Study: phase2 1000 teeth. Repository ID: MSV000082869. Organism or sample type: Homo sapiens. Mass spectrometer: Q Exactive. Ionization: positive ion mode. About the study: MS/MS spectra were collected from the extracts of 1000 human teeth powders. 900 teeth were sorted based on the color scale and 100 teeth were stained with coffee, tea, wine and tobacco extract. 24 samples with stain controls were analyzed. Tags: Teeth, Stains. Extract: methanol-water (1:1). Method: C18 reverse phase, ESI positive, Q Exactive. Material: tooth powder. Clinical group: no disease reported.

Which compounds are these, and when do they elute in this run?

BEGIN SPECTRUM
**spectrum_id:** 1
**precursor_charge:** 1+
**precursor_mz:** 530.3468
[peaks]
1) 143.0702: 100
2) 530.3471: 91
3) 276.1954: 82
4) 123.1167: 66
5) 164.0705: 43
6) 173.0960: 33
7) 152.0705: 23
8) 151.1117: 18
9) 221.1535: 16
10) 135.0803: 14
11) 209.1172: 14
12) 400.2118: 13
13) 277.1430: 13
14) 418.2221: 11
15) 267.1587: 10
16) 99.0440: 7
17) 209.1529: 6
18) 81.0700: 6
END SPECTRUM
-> The ion is C31H48NO6+. (p = 0.94). Retention time: 6.8 min.
Peak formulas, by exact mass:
  530.3471 = precursor
  418.2221 = C23H32NO6+
  400.2118 = C23H30NO5+
  277.1430 = C16H21O4+
  276.1954 = C17H26NO2+
  267.1587 = C15H23O4+
  221.1535 = C14H21O2+
  209.1529 = C13H21O2+
  209.1172 = C12H17O3+
  173.0960 = C12H13O+
  164.0705 = C9H10NO2+
  152.0705 = C8H10NO2+
  151.1117 = C10H15O+
  143.0702 = C7H11O3+
  135.0803 = C9H11O+
  123.1167 = C9H15+
  99.0440 = C5H7O2+
  81.0700 = C6H9+

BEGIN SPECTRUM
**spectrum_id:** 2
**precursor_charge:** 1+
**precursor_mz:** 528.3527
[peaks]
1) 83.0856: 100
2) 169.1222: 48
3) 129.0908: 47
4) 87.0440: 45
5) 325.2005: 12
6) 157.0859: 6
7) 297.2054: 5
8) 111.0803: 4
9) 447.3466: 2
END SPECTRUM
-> Best ion formula, uncertain: C28H50NO8+. (p = 0.80). Retention time: 6.6 min.
Peak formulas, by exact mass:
  325.2005 = C18H29O5+
  297.2054 = C17H29O4+
  169.1222 = C10H17O2+
  157.0859 = C8H13O3+
  129.0908 = C7H13O2+
  111.0803 = C7H11O+
  87.0440 = C4H7O2+
  83.0856 = C6H11+

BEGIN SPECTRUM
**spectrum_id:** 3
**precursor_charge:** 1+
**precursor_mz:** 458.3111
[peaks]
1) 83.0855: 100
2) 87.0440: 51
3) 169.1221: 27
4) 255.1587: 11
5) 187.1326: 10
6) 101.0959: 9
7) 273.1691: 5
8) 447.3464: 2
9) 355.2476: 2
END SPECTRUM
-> Ion C24H44NO7+, likely [M+NH4]+ of C24H40O7; structure open. (p = 0.75). Retention time: 6.2 min.
Peak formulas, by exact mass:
  273.1691 = C14H25O5+
  255.1587 = C14H23O4+
  187.1326 = C10H19O3+
  169.1221 = C10H17O2+
  101.0959 = C6H13O+
  87.0440 = C4H7O2+
  83.0855 = C6H11+

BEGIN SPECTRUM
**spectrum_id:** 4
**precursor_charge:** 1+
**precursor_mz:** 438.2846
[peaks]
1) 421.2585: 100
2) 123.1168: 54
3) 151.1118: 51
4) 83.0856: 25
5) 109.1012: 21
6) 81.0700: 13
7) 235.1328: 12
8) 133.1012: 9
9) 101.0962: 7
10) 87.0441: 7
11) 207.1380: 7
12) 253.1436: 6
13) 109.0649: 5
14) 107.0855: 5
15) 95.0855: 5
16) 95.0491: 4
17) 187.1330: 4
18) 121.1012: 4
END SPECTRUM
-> Ion C24H40NO6+, likely [M+NH4]+ of C24H36O6; structure open. (p = 0.99). Retention time: 6.4 min.
Peak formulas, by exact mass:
  421.2585 = C24H37O6+ (loss of NH3)
  253.1436 = C14H21O4+
  235.1328 = C14H19O3+
  207.1380 = C13H19O2+
  187.1330 = C10H19O3+
  151.1118 = C10H15O+
  133.1012 = C10H13+
  123.1168 = C9H15+
  109.1012 = C8H13+
  109.0649 = C7H9O+
  107.0855 = C8H11+
  101.0962 = C6H13O+
  95.0855 = C7H11+
  95.0491 = C6H7O+
  87.0441 = C4H7O2+
  83.0856 = C6H11+
  81.0700 = C6H9+

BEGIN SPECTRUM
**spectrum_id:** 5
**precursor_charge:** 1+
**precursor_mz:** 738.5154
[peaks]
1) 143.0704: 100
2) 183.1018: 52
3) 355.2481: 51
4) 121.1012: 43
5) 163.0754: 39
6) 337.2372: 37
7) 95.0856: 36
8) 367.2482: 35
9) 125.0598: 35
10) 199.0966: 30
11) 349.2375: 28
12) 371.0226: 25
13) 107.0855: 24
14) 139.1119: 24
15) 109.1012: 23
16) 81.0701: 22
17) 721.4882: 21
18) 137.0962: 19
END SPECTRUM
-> Ion C41H72NO10+, likely [M+NH4]+ of C41H68O10; structure open. (p = 0.92). Retention time: 7.5 min.
Peak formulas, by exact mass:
  721.4882 = C41H69O10+ (loss of NH3)
  367.2482 = C21H35O5+
  355.2481 = C20H35O5+
  349.2375 = C21H33O4+
  337.2372 = C20H33O4+
  199.0966 = C10H15O4+
  183.1018 = C10H15O3+
  163.0754 = C10H11O2+
  143.0704 = C7H11O3+
  139.1119 = C9H15O+
  137.0962 = C9H13O+
  125.0598 = C7H9O2+
  121.1012 = C9H13+
  109.1012 = C8H13+
  107.0855 = C8H11+
  95.0856 = C7H11+
  81.0701 = C6H9+

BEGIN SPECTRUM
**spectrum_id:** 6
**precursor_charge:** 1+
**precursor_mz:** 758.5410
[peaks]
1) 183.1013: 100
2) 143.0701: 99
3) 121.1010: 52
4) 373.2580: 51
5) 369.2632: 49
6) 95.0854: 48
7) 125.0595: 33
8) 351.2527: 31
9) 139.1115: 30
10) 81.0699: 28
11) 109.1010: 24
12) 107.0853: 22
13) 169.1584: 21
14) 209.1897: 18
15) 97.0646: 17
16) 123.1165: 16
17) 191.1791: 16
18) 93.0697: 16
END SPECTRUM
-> Ion C41H76NO11+, likely [M+NH4]+ of C41H72O11; structure open. (p = 0.98). Retention time: 6.3 min.
Peak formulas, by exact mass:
  373.2580 = C20H37O6+
  369.2632 = C21H37O5+
  351.2527 = C21H35O4+
  209.1897 = C14H25O+
  191.1791 = C14H23+
  183.1013 = C10H15O3+
  169.1584 = C11H21O+
  143.0701 = C7H11O3+
  139.1115 = C9H15O+
  125.0595 = C7H9O2+
  123.1165 = C9H15+
  121.1010 = C9H13+
  109.1010 = C8H13+
  107.0853 = C8H11+
  97.0646 = C6H9O+
  95.0854 = C7H11+
  93.0697 = C7H9+
  81.0699 = C6H9+

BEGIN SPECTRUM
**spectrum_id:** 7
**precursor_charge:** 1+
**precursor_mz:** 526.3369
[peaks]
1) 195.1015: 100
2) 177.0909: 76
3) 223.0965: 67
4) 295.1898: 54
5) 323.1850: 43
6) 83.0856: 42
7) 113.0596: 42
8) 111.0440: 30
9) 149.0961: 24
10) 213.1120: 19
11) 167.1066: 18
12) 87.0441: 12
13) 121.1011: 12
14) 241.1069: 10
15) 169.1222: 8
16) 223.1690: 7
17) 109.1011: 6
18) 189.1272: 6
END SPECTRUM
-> The ion is C28H48NO8+. Class: Carboxylic acids and derivatives. (p = 0.98). Retention time: 6.3 min.
Peak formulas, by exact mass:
  323.1850 = C18H27O5+
  295.1898 = C17H27O4+
  241.1069 = C12H17O5+
  223.1690 = C14H23O2+
  223.0965 = C12H15O4+
  213.1120 = C11H17O4+
  195.1015 = C11H15O3+
  189.1272 = C13H17O+
  177.0909 = C11H13O2+
  169.1222 = C10H17O2+
  167.1066 = C10H15O2+
  149.0961 = C10H13O+
  121.1011 = C9H13+
  113.0596 = C6H9O2+
  111.0440 = C6H7O2+
  109.1011 = C8H13+
  87.0441 = C4H7O2+
  83.0856 = C6H11+

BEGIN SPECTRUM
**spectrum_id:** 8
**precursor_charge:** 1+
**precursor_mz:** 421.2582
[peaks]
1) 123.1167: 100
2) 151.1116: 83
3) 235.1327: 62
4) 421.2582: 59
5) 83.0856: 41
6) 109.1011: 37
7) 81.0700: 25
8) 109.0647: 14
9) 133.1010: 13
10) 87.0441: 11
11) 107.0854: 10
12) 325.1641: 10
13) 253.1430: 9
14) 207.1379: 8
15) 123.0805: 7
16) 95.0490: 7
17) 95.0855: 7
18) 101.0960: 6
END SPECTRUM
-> The ion is C24H37O6+. (p = 0.96). Retention time: 6.4 min.
Peak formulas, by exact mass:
  421.2582 = precursor
  325.1641 = C17H25O6+ (loss of C7H12)
  253.1430 = C14H21O4+
  235.1327 = C14H19O3+
  207.1379 = C13H19O2+
  151.1116 = C10H15O+
  133.1010 = C10H13+
  123.1167 = C9H15+
  123.0805 = C8H11O+
  109.1011 = C8H13+
  109.0647 = C7H9O+
  107.0854 = C8H11+
  101.0960 = C6H13O+
  95.0855 = C7H11+
  95.0490 = C6H7O+
  87.0441 = C4H7O2+
  83.0856 = C6H11+
  81.0700 = C6H9+

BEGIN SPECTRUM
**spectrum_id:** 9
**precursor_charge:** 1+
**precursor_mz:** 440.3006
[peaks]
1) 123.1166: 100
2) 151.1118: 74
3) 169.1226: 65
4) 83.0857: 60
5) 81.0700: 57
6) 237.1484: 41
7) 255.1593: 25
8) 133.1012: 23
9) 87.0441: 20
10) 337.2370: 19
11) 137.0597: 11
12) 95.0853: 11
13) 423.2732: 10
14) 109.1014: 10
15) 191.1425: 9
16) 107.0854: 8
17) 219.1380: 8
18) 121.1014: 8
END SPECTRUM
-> Best ion formula, uncertain: C24H42NO6+. (p = 0.88). Retention time: 6.7 min.
Peak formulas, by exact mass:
  423.2732 = C24H39O6+ (loss of NH3)
  337.2370 = C20H33O4+
  255.1593 = C14H23O4+
  237.1484 = C14H21O3+
  219.1380 = C14H19O2+
  191.1425 = C13H19O+
  169.1226 = C10H17O2+
  151.1118 = C10H15O+
  137.0597 = C8H9O2+
  133.1012 = C10H13+
  123.1166 = C9H15+
  121.1014 = C9H13+
  109.1014 = C8H13+
  107.0854 = C8H11+
  95.0853 = C7H11+
  87.0441 = C4H7O2+
  83.0857 = C6H11+
  81.0700 = C6H9+

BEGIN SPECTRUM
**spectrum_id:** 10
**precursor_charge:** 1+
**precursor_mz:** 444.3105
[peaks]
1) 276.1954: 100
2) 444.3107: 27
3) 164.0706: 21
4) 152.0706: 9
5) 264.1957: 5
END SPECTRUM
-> The ion is C27H42NO4+. (p = 0.97). Retention time: 6.7 min.
Peak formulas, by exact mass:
  444.3107 = precursor
  276.1954 = C17H26NO2+
  264.1957 = C16H26NO2+
  164.0706 = C9H10NO2+
  152.0706 = C8H10NO2+

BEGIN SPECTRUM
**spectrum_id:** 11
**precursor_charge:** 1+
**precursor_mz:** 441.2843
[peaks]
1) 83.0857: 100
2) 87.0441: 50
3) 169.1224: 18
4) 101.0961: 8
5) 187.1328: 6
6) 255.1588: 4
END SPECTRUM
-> Best ion formula, uncertain: C24H41O7+. This ion alone may not settle the call. (p = 0.89). Retention time: 6.3 min.
Peak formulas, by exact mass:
  187.1328 = C10H19O3+
  169.1224 = C10H17O2+
  101.0961 = C6H13O+
  87.0441 = C4H7O2+
  83.0857 = C6H11+

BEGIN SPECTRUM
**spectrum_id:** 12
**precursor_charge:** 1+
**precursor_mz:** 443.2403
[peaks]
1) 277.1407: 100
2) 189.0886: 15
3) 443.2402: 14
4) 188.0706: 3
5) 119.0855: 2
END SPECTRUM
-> The ion is C24H36NaO6+. Class: Prenol lipids. (p = 0.99). Retention time: 6.4 min.
Peak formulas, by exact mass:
  443.2402 = precursor
  277.1407 = C14H22NaO4+
  189.0886 = C10H14NaO2+

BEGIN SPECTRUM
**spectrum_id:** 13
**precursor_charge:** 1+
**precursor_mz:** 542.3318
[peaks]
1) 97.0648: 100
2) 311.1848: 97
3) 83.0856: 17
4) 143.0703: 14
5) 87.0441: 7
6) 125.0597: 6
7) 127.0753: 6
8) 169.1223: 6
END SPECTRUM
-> Best ion formula, uncertain: C28H48NO9+. (p = 0.53). Retention time: 6.2 min.
Peak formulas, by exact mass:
  311.1848 = C17H27O5+
  169.1223 = C10H17O2+
  143.0703 = C7H11O3+
  127.0753 = C7H11O2+
  125.0597 = C7H9O2+
  97.0648 = C6H9O+
  87.0441 = C4H7O2+
  83.0856 = C6H11+

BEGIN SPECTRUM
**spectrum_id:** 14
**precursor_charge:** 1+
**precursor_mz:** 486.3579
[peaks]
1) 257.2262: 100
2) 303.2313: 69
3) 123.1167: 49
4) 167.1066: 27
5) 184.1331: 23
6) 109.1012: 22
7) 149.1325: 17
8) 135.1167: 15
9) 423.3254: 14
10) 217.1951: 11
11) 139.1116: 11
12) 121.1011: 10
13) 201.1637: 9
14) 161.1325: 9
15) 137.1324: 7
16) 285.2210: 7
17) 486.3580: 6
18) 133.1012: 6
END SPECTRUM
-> The ion is C30H48NO4+. Class: Prenol lipids. (p = 0.90). Retention time: 6.7 min.
Peak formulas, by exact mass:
  486.3580 = precursor
  423.3254 = C29H43O2+ (loss of CH5NO2)
  303.2313 = C20H31O2+
  285.2210 = C20H29O+
  257.2262 = C19H29+
  217.1951 = C16H25+
  201.1637 = C15H21+
  184.1331 = C10H18NO2+
  167.1066 = C10H15O2+
  161.1325 = C12H17+
  149.1325 = C11H17+
  139.1116 = C9H15O+
  137.1324 = C10H17+
  135.1167 = C10H15+
  133.1012 = C10H13+
  123.1167 = C9H15+
  121.1011 = C9H13+
  109.1012 = C8H13+

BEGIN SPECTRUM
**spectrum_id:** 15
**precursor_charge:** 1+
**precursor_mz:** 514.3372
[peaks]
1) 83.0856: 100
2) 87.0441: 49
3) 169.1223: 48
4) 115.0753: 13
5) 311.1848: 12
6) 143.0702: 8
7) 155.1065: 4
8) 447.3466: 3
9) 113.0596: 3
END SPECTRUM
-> Best ion formula, uncertain: C27H48NO8+. (p = 0.61). Retention time: 6.5 min.
Peak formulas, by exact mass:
  311.1848 = C17H27O5+
  169.1223 = C10H17O2+
  143.0702 = C7H11O3+
  115.0753 = C6H11O2+
  87.0441 = C4H7O2+
  83.0856 = C6H11+
